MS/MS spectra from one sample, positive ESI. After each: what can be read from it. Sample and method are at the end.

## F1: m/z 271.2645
- + (0-4%): 67.0551 [C5H7+]	89.0606	109.1016 [C8H13+]	111.0806 [C7H11O+]	111.1172 [C8H15+]	149.1325 [C11H17+]	236.1736
- ++ (4-15%): 55.0552 [C4H7+]	81.0705 [C6H9+]	95.0860 [C7H11+]	97.1017 [C7H13+]	121.1017 [C9H13+]	131.1067 [C7H15O2+]	135.1171 [C10H15+]
- +++ (15-50%): 57.0710 [C4H9+]	69.0709 [C5H9+]	71.0864 [C5H11+]	83.0864 [C6H11+]	85.1021 [C6H13+]	103.0759 [C5H11O2+]	117.0913 [C6H13O2+]
- ++++ (50-100%): 271.2630 [C17H35O2+ precursor]
Call: Likely formula C17H34O2 ([M+H]+, ion C17H35O2+). Likely class: Fatty Acyls. Retention 3255 s.
Possible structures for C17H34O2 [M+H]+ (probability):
  Methyl hexadecanoate, CCCCCCCCCCCCCCCC(=O)OC: 38%
  none of these: 62%

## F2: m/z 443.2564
- + (0-4%): 175.0882	218.1174	230.1180	244.1320	298.1812	301.2033	302.2112	316.1895	319.2102	332.2193	344.1842	365.2210	393.2156	394.2178	411.2438	425.2399
- ++ (4-15%): 94.0294 [C5H4NO+]	265.1989	272.2001 [C18H26NO+]
- ++++ (50-100%): 300.1958 [C19H26NO2+]	318.2063 [C19H28NO3+]
Call: Ion formula C25H35N2O5+; adduct and structure open. Retention 3256 s.

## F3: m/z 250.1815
- + (0-4%): 122.0604
- ++ (4-15%): 57.0709 [C4H9+]	85.0657 [C5H9O+]	93.0706 [C7H9+]	95.0861 [C7H11+]	96.0451 [C5H6NO+]	98.0606 [C5H8NO+]	108.0814 [C7H10N+]	110.0605 [C6H8NO+]	134.0601 [C8H8NO+]	150.0914 [C9H12NO+]	152.1072 [C9H14NO+ (C6H10O lost)]	162.0918 [C10H12NO+ (C5H12O lost)]	176.1074 [C11H14NO+ (C4H10O lost)]	203.9388	226.9544
- +++ (15-50%): 222.1857 [C14H24NO+ (CO lost)]	250.1801 [C15H24NO2+ precursor]
- ++++ (50-100%): 136.0758 [C8H10NO+]	153.1275 [C10H17O+ (C5H7NO lost)]	204.1748 [C14H22N+ (CH2O2 lost)]	232.1696 [C15H22NO+ (H2O lost)]
Call: Likely formula C15H23NO2 ([M+H]+, ion C15H24NO2+). Retention 3256 s.
Possible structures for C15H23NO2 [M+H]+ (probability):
  4-(4,8-dimethyl-6-oxonon-4-enyl)-1,2-dihydropyrrol-5-one, CC(=CC(=O)CC(C)C)CCCC1=CCNC1=O: 18%
  CCCCCC(O)C=CCNc1ccc(O)cc1: 18%
  none of these: 64%

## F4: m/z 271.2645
- + (0-4%): 67.0551 [C5H7+]	89.0603	97.0656 [C6H9O+]	101.0602 [C5H9O2+]	109.1016 [C8H13+]	111.0808 [C7H11O+]	111.1172 [C8H15+]	125.0964 [C8H13O+]
- ++ (4-15%): 55.0552 [C4H7+]	81.0705 [C6H9+]	83.0862 [C6H11+]	97.1017 [C7H13+]	135.1172 [C10H15+]	149.1325 [C11H17+]
- +++ (15-50%): 69.0708 [C5H9+]	71.0865 [C5H11+]	85.1019 [C6H13+]	95.0861 [C7H11+]	103.0759 [C5H11O2+]	117.0913 [C6H13O2+]
- ++++ (50-100%): 57.0709 [C4H9+]	271.2631 [C17H35O2+ precursor]
Call: Likely formula C17H34O2 ([M+H]+, ion C17H35O2+). Likely class: Fatty Acyls. Retention 3256 s.
Possible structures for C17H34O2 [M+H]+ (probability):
  Methyl hexadecanoate, CCCCCCCCCCCCCCCC(=O)OC: 38%
  none of these: 62%

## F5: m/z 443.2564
- + (0-4%): 154.9339	175.0859	178.0727	191.0798	218.1158	230.1182	244.1340	302.2102	316.1904	319.2101	332.2200	344.1806	366.2226	393.2196
- ++ (4-15%): 265.1979	272.1997	394.2188	411.2429	425.2427 [C25H33N2O4+ (H2O lost)]
- +++ (15-50%): 94.0294 [C5H4NO+]
- ++++ (50-100%): 300.1957 [C19H26NO2+]	318.2062 [C19H28NO3+]
Call: Ion formula C25H35N2O5+; adduct and structure open. Retention 3257 s.

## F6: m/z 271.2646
- + (0-4%): 97.0652 [C6H9O+]	125.0963 [C8H13O+]	135.1169 [C10H15+]	139.1118 [C9H15O+]	149.1326 [C11H17+]
- ++ (4-15%): 55.0553 [C4H7+]	71.0501 [C4H7O+]	73.0655 [C4H9O+]	81.0704 [C6H9+]	85.1021 [C6H13+]	89.0604	95.0860 [C7H11+]	97.1017 [C7H13+]	121.1015 [C9H13+]	131.1069 [C7H15O2+]
- +++ (15-50%): 57.0710 [C4H9+]	69.0709 [C5H9+]	71.0865 [C5H11+]	83.0865 [C6H11+]	103.0760 [C5H11O2+]	117.0913 [C6H13O2+]
- ++++ (50-100%): 271.2632 [C17H35O2+ precursor]
Call: Likely formula C17H34O2 ([M+H]+, ion C17H35O2+). Likely class: Fatty Acyls. Retention 3258 s.
Possible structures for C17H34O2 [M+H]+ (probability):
  Methyl hexadecanoate, CCCCCCCCCCCCCCCC(=O)OC: 38%
  none of these: 62%

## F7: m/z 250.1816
- ++ (4-15%): 85.0656 [C5H9O+]	93.0705 [C7H9+]	95.0861 [C7H11+]	96.0452 [C5H6NO+]	98.0608 [C5H8NO+]	108.0816 [C7H10N+]	110.0605 [C6H8NO+]	134.0603 [C8H8NO+]	150.0918 [C9H12NO+]	152.1076 [C9H14NO+ (C6H10O lost)]	162.0915 [C10H12NO+ (C5H12O lost)]	167.1433 [C11H19O+ (C4H5NO lost)]	176.1068 [C11H14NO+ (C4H10O lost)]	203.9384	208.9438	226.9548
- +++ (15-50%): 204.1749 [C14H22N+ (CH2O2 lost)]	222.1846 [C14H24NO+ (CO lost)]
- ++++ (50-100%): 136.0759 [C8H10NO+]	153.1275 [C10H17O+ (C5H7NO lost)]	232.1697 [C15H22NO+ (H2O lost)]	250.1804 [C15H24NO2+ precursor]
Call: Likely formula C15H23NO2 ([M+H]+, ion C15H24NO2+). Retention 3258 s.
Possible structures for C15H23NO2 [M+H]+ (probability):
  4-(4,8-dimethyl-6-oxonon-4-enyl)-1,2-dihydropyrrol-5-one, CC(=CC(=O)CC(C)C)CCCC1=CCNC1=O: 18%
  CCCCCC(O)C=CCNc1ccc(O)cc1: 18%
  none of these: 64%

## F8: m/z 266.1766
- + (0-4%): 51.0236	51.9422
- ++ (4-15%): 57.0710 [C4H9+]	65.0315	71.0503 [C4H7O+]	86.1123	95.0860 [C7H11+]	110.0601 [C6H8NO+]	136.0760 [C8H10NO+]	144.1192	214.8688	238.1763	248.2014
- +++ (15-50%): 70.0296 [C3H4NO+]	85.1020 [C6H13+]	113.0966 [C7H13O+]	137.0598 [C8H9O2+]	183.1388 [C11H19O2+ (C4H5NO lost)]	248.1646 [C15H22NO2+ (H2O lost)]	266.1764 [C15H24NO3+ precursor]
- ++++ (50-100%): 155.1431 [C10H19O+]
Call: Ion formula C15H24NO3+; adduct and structure open. Retention 3258 s.

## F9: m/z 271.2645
- + (0-4%): 73.0657 [C4H9O+]	107.0861 [C8H11+]	131.1072 [C7H15O2+]	135.1176 [C10H15+]	149.1325 [C11H17+]
- ++ (4-15%): 55.0554	81.0709 [C6H9+]	83.0499 [C5H7O+]	95.0865 [C7H11+]	97.0654 [C6H9O+]	109.1023 [C8H13+]	121.1019 [C9H13+]	123.1173 [C9H15+]
- +++ (15-50%): 69.0709 [C5H9+]	71.0865 [C5H11+]	83.0862 [C6H11+]	85.1019 [C6H13+]	97.1020 [C7H13+]	103.0759 [C5H11O2+]	117.0914 [C6H13O2+]
- ++++ (50-100%): 57.0709 [C4H9+]	271.2629 [C17H35O2+ precursor]
Call: Likely formula C17H34O2 ([M+H]+, ion C17H35O2+). Likely class: Fatty Acyls. Retention 3259 s.
Possible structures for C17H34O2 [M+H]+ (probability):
  Methyl hexadecanoate, CCCCCCCCCCCCCCCC(=O)OC: 38%
  none of these: 62%

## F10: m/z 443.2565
- + (0-4%): 175.0174	175.0854	179.8691	218.1194	264.1955	272.1998	319.2069	332.2213	341.2414	344.1825	365.2195	366.2264	380.9055	415.2554
- ++ (4-15%): 265.1990	393.2191 [C24H29N2O3+ (CH6O2 lost)]	394.2191	411.2419	425.2407
- +++ (15-50%): 94.0293 [C5H4NO+]
- ++++ (50-100%): 300.1956 [C19H26NO2+]	318.2064 [C19H28NO3+]
Call: Ion formula C25H35N2O5+; adduct and structure open. Retention 3259 s.

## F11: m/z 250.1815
- + (0-4%): 71.0866	108.0814	152.1064	167.1447
- ++ (4-15%): 57.0710 [C4H9+]	85.0656 [C5H9O+]	95.0861 [C7H11+]	96.0452 [C5H6NO+]	98.0605 [C5H8NO+]	110.0606 [C6H8NO+]	150.0917 [C9H12NO+]	176.1062	203.9379	208.9440
- +++ (15-50%): 134.0610 [C8H8NO+]	204.1751 [C14H22N+ (CH2O2 lost)]	222.1852 [C14H24NO+ (CO lost)]	226.9543
- ++++ (50-100%): 136.0758 [C8H10NO+]	153.1275 [C10H17O+ (C5H7NO lost)]	232.1696 [C15H22NO+ (H2O lost)]	250.1798 [C15H24NO2+ precursor]
Call: Likely formula C15H23NO2 ([M+H]+, ion C15H24NO2+). Retention 3259 s.
Possible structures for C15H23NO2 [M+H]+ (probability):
  4-(4,8-dimethyl-6-oxonon-4-enyl)-1,2-dihydropyrrol-5-one, CC(=CC(=O)CC(C)C)CCCC1=CCNC1=O: 18%
  CCCCCC(O)C=CCNc1ccc(O)cc1: 18%
  none of these: 64%

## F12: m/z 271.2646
- + (0-4%): 73.0656 [C4H9O+]	89.0601	97.0652 [C6H9O+]	107.0860 [C8H11+]	109.1017 [C8H13+]	121.1015 [C9H13+]	123.1173 [C9H15+]	125.0962 [C8H13O+]	131.1071 [C7H15O2+]
- ++ (4-15%): 55.0552 [C4H7+]	81.0706 [C6H9+]	95.0861 [C7H11+]	97.1018 [C7H13+]	135.1172 [C10H15+]
- +++ (15-50%): 57.0710 [C4H9+]	69.0708 [C5H9+]	71.0864 [C5H11+]	83.0864 [C6H11+]	85.1021 [C6H13+]	103.0760 [C5H11O2+]	117.0915 [C6H13O2+]
- ++++ (50-100%): 271.2632 [C17H35O2+ precursor]
Call: Likely formula C17H34O2 ([M+H]+, ion C17H35O2+). Likely class: Fatty Acyls. Retention 3260 s.
Possible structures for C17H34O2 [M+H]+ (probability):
  Methyl hexadecanoate, CCCCCCCCCCCCCCCC(=O)OC: 38%
  none of these: 62%

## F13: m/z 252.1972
- + (0-4%): 67.0552	83.0862	93.0705	113.0967	140.1066	187.9166	224.2021
- ++ (4-15%): 81.0708 [C6H9+]	95.0862 [C7H11+]	107.0860 [C8H11+]	109.1018 [C8H13+]	119.0860 [C9H11+]	121.1016 [C9H13+]	133.1017 [C10H13+]	179.1065 [C11H15O2+ (C4H11N lost)]	205.9273	217.1590 [C15H21O+ (H2O + NH3 lost)]
- +++ (15-50%): 189.1636 [C14H21+ (CH5NO2 lost)]	207.1745 [C14H23O+ (CH3NO lost)]	234.1853 [C15H24NO+ (H2O lost)]	252.1958 [C15H26NO2+ precursor]
- ++++ (50-100%): 235.1693 [C15H23O2+ (NH3 lost)]
Call: Ion formula C15H26NO2+; adduct and structure open. Retention 3261 s.

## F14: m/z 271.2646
- + (0-4%): 59.0500 [C3H7O+]	67.0552 [C5H7+]	89.0604	107.0862 [C8H11+]	109.1017 [C8H13+]	149.1328 [C11H17+]
- ++ (4-15%): 55.0552 [C4H7+]	73.0656 [C4H9O+]	81.0706 [C6H9+]	85.1020 [C6H13+]	95.0860 [C7H11+]	97.1016 [C7H13+]	101.0601 [C5H9O2+]	121.1016 [C9H13+]	131.1069 [C7H15O2+]
- +++ (15-50%): 57.0710 [C4H9+]	69.0709 [C5H9+]	71.0864 [C5H11+]	83.0863 [C6H11+]	103.0759 [C5H11O2+]	117.0915 [C6H13O2+]
- ++++ (50-100%): 271.2631 [C17H35O2+ precursor]
Call: Likely formula C17H34O2 ([M+H]+, ion C17H35O2+). Likely class: Fatty Acyls. Retention 3262 s.
Possible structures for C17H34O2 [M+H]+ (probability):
  Methyl hexadecanoate, CCCCCCCCCCCCCCCC(=O)OC: 38%
  none of these: 62%

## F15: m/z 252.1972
- + (0-4%): 84.0451	93.0707	109.1018	113.0966	119.0860	135.1175	147.1174	161.1328
- ++ (4-15%): 81.0706 [C6H9+]	95.0862 [C7H11+]	107.0860 [C8H11+]	133.1011 [C10H13+]	179.1069 [C11H15O2+ (C4H11N lost)]	187.9175	205.9280	217.1587 [C15H21O+ (H2O + NH3 lost)]	224.2010 [C14H26NO+ (CO lost)]
- +++ (15-50%): 189.1636 [C14H21+ (CH5NO2 lost)]	207.1742 [C14H23O+ (CH3NO lost)]	234.1852 [C15H24NO+ (H2O lost)]	252.1959 [C15H26NO2+ precursor]
- ++++ (50-100%): 235.1692 [C15H23O2+ (NH3 lost)]
Call: Ion formula C15H26NO2+; adduct and structure open. Retention 3262 s.

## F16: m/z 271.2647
- + (0-4%): 59.0501 [C3H7O+]	71.0501 [C4H7O+]	73.0657 [C4H9O+]	89.0604	131.1072 [C7H15O2+]	135.1174 [C10H15+]
- ++ (4-15%): 55.0554 [C4H7+]	81.0709 [C6H9+]	95.0861 [C7H11+]	97.0653 [C6H9O+]	97.1019 [C7H13+]	111.0807 [C7H11O+]	125.0963 [C8H13O+]	149.1322 [C11H17+]
- +++ (15-50%): 57.0710 [C4H9+]	69.0709 [C5H9+]	71.0864 [C5H11+]	83.0862 [C6H11+]	85.1019 [C6H13+]	103.0759 [C5H11O2+]	117.0915 [C6H13O2+]
- ++++ (50-100%): 271.2630 [C17H35O2+ precursor]
Call: Likely formula C17H34O2 ([M+H]+, ion C17H35O2+). Likely class: Fatty Acyls. Retention 3263 s.
Possible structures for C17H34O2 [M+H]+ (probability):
  Methyl hexadecanoate, CCCCCCCCCCCCCCCC(=O)OC: 38%
  none of these: 62%

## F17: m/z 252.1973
- + (0-4%): 79.0551
- ++ (4-15%): 67.0553 [C5H7+]	81.0708 [C6H9+]	107.0863 [C8H11+]	113.0968 [C7H13O+]	119.0860 [C9H11+]	121.1016 [C9H13+]	133.1015 [C10H13+]	147.1173 [C11H15+]	179.1068 [C11H15O2+ (C4H11N lost)]	187.9175	205.9282	206.1900 [C14H24N+ (CH2O2 lost)]	211.1446	224.2021 [C14H26NO+ (CO lost)]
- +++ (15-50%): 95.0862 [C7H11+]	189.1640 [C14H21+ (CH5NO2 lost)]	207.1753 [C14H23O+ (CH3NO lost)]	217.1587 [C15H21O+ (H2O + NH3 lost)]	234.1857 [C15H24NO+ (H2O lost)]
- ++++ (50-100%): 235.1694 [C15H23O2+ (NH3 lost)]	252.1957 [C15H26NO2+ precursor]
Call: Ion formula C15H26NO2+; adduct and structure open. Retention 3264 s.

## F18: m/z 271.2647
- + (0-4%): 73.0658 [C4H9O+]	101.0606 [C5H9O2+]	111.0809 [C7H11O+]	111.1174 [C8H15+]
- ++ (4-15%): 81.0706 [C6H9+]	89.0606	93.0708 [C7H9+]	95.0860 [C7H11+]	97.0652 [C6H9O+]	97.1018 [C7H13+]	121.1014 [C9H13+]	131.1066 [C7H15O2+]	135.1169 [C10H15+]
- +++ (15-50%): 55.0553 [C4H7+]	57.0710 [C4H9+]	69.0708 [C5H9+]	71.0865 [C5H11+]	83.0863 [C6H11+]	85.1019 [C6H13+]	103.0759 [C5H11O2+]	117.0912 [C6H13O2+]
- ++++ (50-100%): 271.2631 [C17H35O2+ precursor]
Call: Likely formula C17H34O2 ([M+H]+, ion C17H35O2+). Likely class: Fatty Acyls. Retention 3265 s.
Possible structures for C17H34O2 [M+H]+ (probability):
  Methyl hexadecanoate, CCCCCCCCCCCCCCCC(=O)OC: 38%
  none of these: 62%

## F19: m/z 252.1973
- + (0-4%): 199.1479
- ++ (4-15%): 81.0708 [C6H9+]	85.1022 [C6H13+]	95.0866 [C7H11+]	107.0866 [C8H11+]	109.1021 [C8H13+]	113.0968 [C7H13O+]	119.0863 [C9H11+]	123.0811 [C8H11O+]	140.1072 [C8H14NO+]	179.1073 [C11H15O2+ (C4H11N lost)]	187.9173	205.9280	206.1905 [C14H24N+ (CH2O2 lost)]
- +++ (15-50%): 133.1021 [C10H13+]	189.1635 [C14H21+ (CH5NO2 lost)]	207.1748 [C14H23O+ (CH3NO lost)]	217.1598 [C15H21O+ (H2O + NH3 lost)]	224.2025 [C14H26NO+ (CO lost)]	234.1853 [C15H24NO+ (H2O lost)]
- ++++ (50-100%): 235.1693 [C15H23O2+ (NH3 lost)]	252.1959 [C15H26NO2+ precursor]
Call: Ion formula C15H26NO2+; adduct and structure open. Retention 3265 s.

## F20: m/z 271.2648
- + (0-4%): 67.0552 [C5H7+]	71.0499 [C4H7O+]	109.1015 [C8H13+]	111.0810 [C7H11O+]	125.0969 [C8H13O+]	131.1069 [C7H15O2+]	135.1169 [C10H15+]
- ++ (4-15%): 55.0553 [C4H7+]	73.0657 [C4H9O+]	81.0708 [C6H9+]	85.1020 [C6H13+]	89.0608	95.0862 [C7H11+]	97.1018 [C7H13+]	121.1017 [C9H13+]
- +++ (15-50%): 57.0710 [C4H9+]	69.0708 [C5H9+]	71.0865 [C5H11+]	83.0864 [C6H11+]	103.0761 [C5H11O2+]	117.0916 [C6H13O2+]
- ++++ (50-100%): 271.2631 [C17H35O2+ precursor]
Call: Likely formula C17H34O2 ([M+H]+, ion C17H35O2+). Likely class: Fatty Acyls. Retention 3266 s.
Possible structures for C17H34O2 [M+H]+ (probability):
  Methyl hexadecanoate, CCCCCCCCCCCCCCCC(=O)OC: 38%
  none of these: 62%

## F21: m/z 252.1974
- ++ (4-15%): 83.0866 [C6H11+]	84.0452 [C4H6NO+]	85.1020 [C6H13+]	86.0973 [C5H12N+]	108.0451 [C6H6NO+]	121.1016 [C9H13+]	123.0806 [C8H11O+]	133.1014 [C10H13+]	140.1071 [C8H14NO+]	205.9282
- +++ (15-50%): 81.0707 [C6H9+]	95.0864 [C7H11+]	113.0967 [C7H13O+]	119.0860 [C9H11+]	189.1636 [C14H21+ (CH5NO2 lost)]	206.1910 [C14H24N+ (CH2O2 lost)]	207.1744 [C14H23O+ (CH3NO lost)]	217.1591 [C15H21O+ (H2O + NH3 lost)]	224.2015 [C14H26NO+ (CO lost)]
- ++++ (50-100%): 234.1857 [C15H24NO+ (H2O lost)]	235.1695 [C15H23O2+ (NH3 lost)]	252.1960 [C15H26NO2+ precursor]
Call: Ion formula C15H26NO2+; adduct and structure open. Retention 3267 s.

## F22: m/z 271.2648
- + (0-4%): 71.0500 [C4H7O+]	73.0658 [C4H9O+]	107.0861 [C8H11+]	111.0806 [C7H11O+]	115.0758 [C6H11O2+]	131.1070 [C7H15O2+]	139.1113 [C9H15O+]
- ++ (4-15%): 55.0553 [C4H7+]	81.0706 [C6H9+]	85.1019 [C6H13+]	89.0605	95.0860 [C7H11+]	97.1019 [C7H13+]	117.0916 [C6H13O2+]	121.1017 [C9H13+]	135.1167 [C10H15+]
- +++ (15-50%): 57.0710 [C4H9+]	69.0708 [C5H9+]	71.0865 [C5H11+]	83.0864 [C6H11+]	103.0759 [C5H11O2+]
- ++++ (50-100%): 271.2632 [C17H35O2+ precursor]
Call: Likely formula C17H34O2 ([M+H]+, ion C17H35O2+). Retention 3268 s.
Possible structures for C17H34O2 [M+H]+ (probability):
  Methyl hexadecanoate, CCCCCCCCCCCCCCCC(=O)OC: 38%
  none of these: 62%

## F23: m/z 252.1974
- ++ (4-15%): 81.0709 [C6H9+]	85.1023 [C6H13+]	107.0866 [C8H11+]	109.1021 [C8H13+]	119.0860 [C9H11+]	123.0814 [C8H11O+]	147.1170 [C11H15+]	179.1068 [C11H15O2+ (C4H11N lost)]	187.9171	205.9284	217.1606
- +++ (15-50%): 95.0866 [C7H11+]	113.0966 [C7H13O+]	133.1019 [C10H13+]	140.1076 [C8H14NO+]	189.1642 [C14H21+ (CH5NO2 lost)]	206.1914 [C14H24N+ (CH2O2 lost)]	207.1746 [C14H23O+ (CH3NO lost)]	224.2006 [C14H26NO+ (CO lost)]
- ++++ (50-100%): 234.1855 [C15H24NO+ (H2O lost)]	235.1694 [C15H23O2+ (NH3 lost)]	252.1960 [C15H26NO2+ precursor]
Call: Ion formula C15H26NO2+; adduct and structure open. Retention 3268 s.

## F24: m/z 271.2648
- + (0-4%): 59.0503 [C3H7O+]	97.0656 [C6H9O+]	107.0858 [C8H11+]	109.1016 [C8H13+]	149.1326 [C11H17+]	236.1745
- ++ (4-15%): 55.0553 [C4H7+]	73.0658 [C4H9O+]	81.0707 [C6H9+]	95.0860 [C7H11+]	97.1017 [C7H13+]	121.1013 [C9H13+]	125.0966 [C8H13O+]	131.1067 [C7H15O2+]
- +++ (15-50%): 57.0709 [C4H9+]	69.0709 [C5H9+]	71.0865 [C5H11+]	83.0864 [C6H11+]	85.1020 [C6H13+]	103.0760 [C5H11O2+]	117.0912 [C6H13O2+]
- ++++ (50-100%): 271.2632 [C17H35O2+ precursor]
Call: Likely formula C17H34O2 ([M+H]+, ion C17H35O2+). Likely class: Fatty Acyls. Retention 3269 s.
Possible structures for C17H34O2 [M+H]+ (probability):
  Methyl hexadecanoate, CCCCCCCCCCCCCCCC(=O)OC: 38%
  none of these: 62%

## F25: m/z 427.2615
- + (0-4%): 76.0940	97.1021 [C7H13+]	177.0671 [C9H9N2O2+]	231.1758 [C16H23O+]	381.2556	395.2362 [C24H31N2O3+ (CH4O lost)]	424.4301
- ++ (4-15%): 92.0504 [C6H6N+]	95.0862 [C7H11+]	163.0511 [C8H7N2O2+]	233.1909 [C16H25O+]	259.1704 [C17H23O2+]	319.1916 [C19H27O4+]	349.2281 [C23H29N2O+ (C2H6O3 lost)]	367.2393 [C23H31N2O2+ (C2H4O2 lost)]	399.2643 [C24H35N2O3+ (CO lost)]
- +++ (15-50%): 135.0557 [C7H7N2O+]	195.0762 [C9H11N2O3+]	264.1973 [C16H26NO2+]	409.2505 [C25H33N2O3+ (H2O lost)]
- ++++ (50-100%): 175.0866 [C10H11N2O+]	427.2601 [C25H35N2O4+ precursor]
Call: Best formula C25H34N2O4 as [M+H]+; not identified further. Retention 3269 s.

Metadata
Organism or sample type: Streptomyces coelicolor
Instrument: Diones UltiMate 3000
Study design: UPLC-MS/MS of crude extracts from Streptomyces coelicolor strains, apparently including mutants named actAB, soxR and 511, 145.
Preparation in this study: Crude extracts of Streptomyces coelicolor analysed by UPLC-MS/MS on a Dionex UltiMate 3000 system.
Project: Streptomyces data August 2019
